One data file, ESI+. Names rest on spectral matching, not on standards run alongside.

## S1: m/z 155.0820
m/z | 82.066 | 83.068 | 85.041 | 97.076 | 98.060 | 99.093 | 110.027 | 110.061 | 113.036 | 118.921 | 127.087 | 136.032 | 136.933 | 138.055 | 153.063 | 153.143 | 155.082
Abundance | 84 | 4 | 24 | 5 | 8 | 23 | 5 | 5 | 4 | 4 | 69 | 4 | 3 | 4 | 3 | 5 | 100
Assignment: Ion formula C7H11N2O2+; adduct and structure open. Observed at 0.9 min.
Peak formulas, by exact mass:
m/z 82.066 C5H8N+ (C2H3NO2 lost)
m/z 85.041 C3H5N2O+ (C4H6O lost)
m/z 97.076 C5H9N2+ (C2H2O2 lost)
m/z 98.060 C5H8NO+ (C2H3NO lost)
m/z 99.093 C5H11N2+ (C2O2 lost)
m/z 110.061 C6H8NO+ (CH3NO lost)
m/z 113.036 C4H5N2O2+ (C3H6 lost)
m/z 127.087 C6H11N2O+ (CO lost)
m/z 138.055 C7H8NO2+ (NH3 lost)
m/z 155.082 C7H11N2O2+ precursor

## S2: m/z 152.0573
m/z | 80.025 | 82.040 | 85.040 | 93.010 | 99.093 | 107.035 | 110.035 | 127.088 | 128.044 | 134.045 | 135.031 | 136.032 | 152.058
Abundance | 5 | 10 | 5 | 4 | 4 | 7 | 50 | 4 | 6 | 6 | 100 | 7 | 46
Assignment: Tentative: guanine (C5H5N5O, [M+H]+), Nc1nc(=O)c2[nH]cnc2[nH]1, or a close isomer. The spectrum does not separate it from Isoguanine (Nc1nc(=O)[nH]c2nc[nH]c12). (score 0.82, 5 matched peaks). Observed at 0.9 min.
Peak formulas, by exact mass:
m/z 110.035 C4H4N3O+ (CH2N2 lost)
m/z 135.031 C5H3N4O+ (NH3 lost)
m/z 152.058 C5H6N5O+ precursor

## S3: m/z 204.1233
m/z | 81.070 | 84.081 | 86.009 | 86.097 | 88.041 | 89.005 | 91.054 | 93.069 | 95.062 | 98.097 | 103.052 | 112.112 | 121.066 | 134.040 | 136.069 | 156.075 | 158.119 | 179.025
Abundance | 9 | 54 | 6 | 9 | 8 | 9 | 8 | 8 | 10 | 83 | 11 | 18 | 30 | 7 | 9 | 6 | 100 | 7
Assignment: Ion formula C9H18NO4+; adduct and structure open. Observed at 1.0 min.
Peak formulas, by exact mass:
m/z 81.070 C6H9+
m/z 84.081 C5H10N+
m/z 86.097 C5H12N+
m/z 88.041 C3H6NO2+
m/z 91.054 C7H7+
m/z 98.097 C6H12N+
m/z 112.112 C7H14N+ (C2H4O4 lost)
m/z 121.066 C8H9O+ (CH9NO3 lost)
m/z 158.119 C8H16NO2+ (CH2O2 lost)

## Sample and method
Species: Prevotella disiens
Mass spectrometer: maXis
Preparation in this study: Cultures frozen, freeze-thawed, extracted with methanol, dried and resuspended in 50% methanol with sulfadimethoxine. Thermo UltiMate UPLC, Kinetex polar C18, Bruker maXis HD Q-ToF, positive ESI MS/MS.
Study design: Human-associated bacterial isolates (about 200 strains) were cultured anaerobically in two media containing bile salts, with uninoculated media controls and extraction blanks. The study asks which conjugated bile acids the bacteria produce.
Strain: Prevotella disiens DNF00882
Time: 72 h anaerobic incubation
Medium: fecal culture medium with bile salts
Extract: methanol
Method: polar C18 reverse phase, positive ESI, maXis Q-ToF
Material: bacterial culture
Data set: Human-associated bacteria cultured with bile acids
